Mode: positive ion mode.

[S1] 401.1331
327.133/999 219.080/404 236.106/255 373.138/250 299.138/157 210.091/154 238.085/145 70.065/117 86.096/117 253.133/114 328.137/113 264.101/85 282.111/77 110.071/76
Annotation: Ion formula probably C20H21N2O7+. Confidence 0.83. Retention 143 s.
Peak formulas, by exact mass: 373.138 C19H21N2O6+ loss of CO | 327.133 C18H19N2O4+ loss of C2H2O3 | 299.138 C17H19N2O3+ loss of C3H2O4 | 282.111 C17H16NO3+ loss of C3H5NO4 | 264.101 C17H14NO2+ loss of C3H7NO5 | 253.133 C16H17N2O+ loss of C4H4O6 | 238.085 C15H12NO2+ loss of C5H9NO5 | 236.106 C16H14NO+ loss of C4H7NO6 | 219.080 C16H11O+ loss of C4H10N2O6 | 210.091 C14H12NO+ loss of C6H9NO6 | 86.096 C5H12N+ | 70.065 C4H8N+
Structure candidates for C20H20N2O7 [M+H]+, most likely first: 11% O=CNC(Cc1cccc(-c2cc(CC(NC=O)C(=O)O)ccc2O)c1)C(=O)O (in silico) | 89% other

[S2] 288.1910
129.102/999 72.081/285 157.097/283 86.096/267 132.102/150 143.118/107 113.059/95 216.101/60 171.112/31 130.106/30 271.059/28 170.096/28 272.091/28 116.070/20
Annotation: C13H26N3O4+; most likely C13H25N3O4 as [M+H]+. No structure assigned. Confidence 0.99. Retention 139 s.
Peak formulas, by exact mass: 157.097 C7H13N2O2+ loss of C6H13NO2 | 143.118 C7H15N2O+ loss of C6H11NO3 | 132.102 C6H14NO2+ loss of C7H12N2O2 | 129.102 C6H13N2O+ loss of C7H13NO3 | 113.059 C6H9O2+ loss of C7H17N3O2 | 86.096 C5H12N+ | 72.081 C4H10N+
Structure candidates for C13H25N3O4 [M+H]+, most likely first: 32% Gly-Val-Leu, CC(C)CC(NC(=O)C(NC(=O)CN)C(C)C)C(=O)O | 7% Gly-Val-Ile, CCC(C)C(NC(=O)C(NC(=O)CN)C(C)C)C(=O)O | 61% other

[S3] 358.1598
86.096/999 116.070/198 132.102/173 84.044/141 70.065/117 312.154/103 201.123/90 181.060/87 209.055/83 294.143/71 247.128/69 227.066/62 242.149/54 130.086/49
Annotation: C15H24N3O7+; most likely C15H23N3O7 as [M+H]+. No structure assigned. Confidence 0.90. Retention 143 s.
Peak formulas, by exact mass: 312.154 C14H22N3O5+ loss of CH2O2 | 294.143 C14H20N3O4+ loss of CH2O2 + H2O | 247.128 C10H19N2O5+ loss of C5H5NO2 | 242.149 C11H20N3O3+ loss of C4H4O4 | 227.066 C9H11N2O5+ loss of C6H13NO2 | 209.055 C9H9N2O4+ loss of C6H15NO3 | 201.123 C9H17N2O3+ loss of C6H7NO4 | 181.060 C8H9N2O3+ loss of C7H15NO4 | 132.102 C6H14NO2+ | 130.086 C6H12NO2+ | 116.070 C5H10NO2+ | 86.096 C5H12N+ | 84.044 C4H6NO+ | 70.065 C4H8N+
Structure candidates for C15H23N3O7 [M+H]+, most likely first: 14% CCC(C)C(NC(=O)C(CC(=O)O)NC(=O)C1CCC(=O)N1)C(=O)O (in silico) | 86% other

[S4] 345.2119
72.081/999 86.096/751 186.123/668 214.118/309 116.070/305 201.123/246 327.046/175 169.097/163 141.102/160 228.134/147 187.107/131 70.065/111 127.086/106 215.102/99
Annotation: C15H29N4O5+; most likely C15H28N4O5 as [M+H]+. No structure assigned. Confidence 0.91. Retention 138 s.
Peak formulas, by exact mass: 228.134 C10H18N3O3+ loss of C5H11NO2 | 215.102 C9H15N2O4+ loss of C6H14N2O | 214.118 C9H16N3O3+ loss of C6H13NO2 | 201.123 C9H17N2O3+ loss of C6H12N2O2 | 187.107 C8H15N2O3+ loss of C7H14N2O2 | 186.123 C8H16N3O2+ loss of C7H13NO3 | 169.097 C8H13N2O2+ loss of C7H16N2O3 | 141.102 C7H13N2O+ | 127.086 C6H11N2O+ | 116.070 C5H10NO2+ | 86.096 C5H12N+ | 72.081 C4H10N+ | 70.065 C4H8N+
Structure candidates for C15H28N4O5 [M+H]+, most likely first: 17% Val-Asn-Ile, CCC(C)C(NC(=O)C(CC(N)=O)NC(=O)C(N)C(C)C)C(=O)O | 14% Val-Asn-Leu, CC(C)CC(NC(=O)C(CC(N)=O)NC(=O)C(N)C(C)C)C(=O)O | 69% other

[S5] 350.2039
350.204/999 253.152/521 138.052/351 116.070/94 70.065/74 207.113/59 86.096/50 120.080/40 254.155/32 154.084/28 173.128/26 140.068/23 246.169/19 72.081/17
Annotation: C16H29N3NaO4+; most likely C16H29N3O4 as [M+Na]+. No structure assigned. Confidence 0.95. Retention 136 s.
Peak formulas, by exact mass: 350.204 C16H29N3NaO4+ (precursor) | 253.152 C11H22N2NaO3+ loss of C5H7NO | 207.113 C11H15N2O2+ loss of C5H14NNaO2 | 173.128 C8H17N2O2+ loss of C8H12NNaO2 | 154.084 C6H13NNaO2+ loss of C10H16N2O2 | 140.068 C5H11NNaO2+ | 138.052 C5H9NNaO2+ | 120.080 C8H10N+ | 116.070 C5H10NO2+ | 86.096 C5H12N+ | 70.065 C4H8N+
Structure candidates for C16H29N3O4 [M+Na]+, most likely first: 22% Val-Leu-Pro, CC(C)CC(NC(=O)C(N)C(C)C)C(=O)N1CCCC1C(=O)O | 14% Val-Ile-Pro, CCC(C)C(NC(=O)C(N)C(C)C)C(=O)N1CCCC1C(=O)O | 64% other

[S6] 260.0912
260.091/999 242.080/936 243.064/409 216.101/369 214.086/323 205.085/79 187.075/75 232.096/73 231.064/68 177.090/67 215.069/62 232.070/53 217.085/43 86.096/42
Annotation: C14H14NO4+; most likely C14H13NO4 as [M+H]+. No structure assigned. Confidence 0.76. Retention 148 s.
Peak formulas, by exact mass: 260.091 C14H14NO4+ (precursor) | 243.064 C14H11O4+ loss of NH3 | 242.080 C14H12NO3+ loss of H2O | 232.096 C13H14NO3+ loss of CO | 231.064 C13H11O4+ loss of CH3N | 217.085 C13H13O3+ loss of HNCO | 216.101 C13H14NO2+ loss of CO2 | 215.069 C13H11O3+ loss of CH3NO | 214.086 C13H12NO2+ loss of CH2O2 | 205.085 C12H13O3+ loss of C2HNO | 187.075 C12H11O2+ loss of C2H3NO2 | 177.090 C11H13O2+ loss of C3HNO2

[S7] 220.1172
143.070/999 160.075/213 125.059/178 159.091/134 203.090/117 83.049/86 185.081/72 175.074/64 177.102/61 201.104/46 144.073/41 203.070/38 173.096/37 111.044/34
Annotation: C9H18NO5+; most likely C9H14O5 as [M+NH4]+. No structure assigned. Confidence 0.97. Retention 140 s.
Peak formulas, by exact mass: 203.090 C9H15O5+ loss of NH3 | 185.081 C9H13O4+ loss of H2O + NH3 | 143.070 C7H11O3+ loss of C2H7NO2 | 125.059 C7H9O2+ loss of C2H9NO3 | 83.049 C5H7O+ loss of C4H11NO4

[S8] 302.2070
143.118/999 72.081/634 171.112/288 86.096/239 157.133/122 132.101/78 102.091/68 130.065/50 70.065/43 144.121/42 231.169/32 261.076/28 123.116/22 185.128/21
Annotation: C14H28N3O4+; most likely C14H27N3O4 as [M+H]+. No structure assigned. Confidence 0.99. Retention 134 s.
Peak formulas, by exact mass: 171.112 C8H15N2O2+ loss of C6H13NO2 | 157.133 C8H17N2O+ loss of C6H11NO3 | 143.118 C7H15N2O+ loss of C7H13NO3 | 132.101 C6H14NO2+ loss of C8H14N2O2 | 130.065 C9H8N+ loss of C5H20N2O4 | 102.091 C5H12NO+ | 86.096 C5H12N+ | 72.081 C4H10N+ | 70.065 C4H8N+
Structure candidates for C14H27N3O4 [M+H]+, most likely first: 18% Ala-Val-Ile, CCC(C)C(NC(=O)C(NC(=O)C(C)N)C(C)C)C(=O)O | 12% Ala-Val-Leu, CC(C)CC(NC(=O)C(NC(=O)C(C)N)C(C)C)C(=O)O | 70% other

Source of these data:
Organism: Alternaria
MS platform: Q Exactive
Extract: ethyl acetate
Material: fungal culture extract
Time: 3 weeks
Method: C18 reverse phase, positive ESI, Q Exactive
Project: Chemical and Genetic Fungal Diversity
Repository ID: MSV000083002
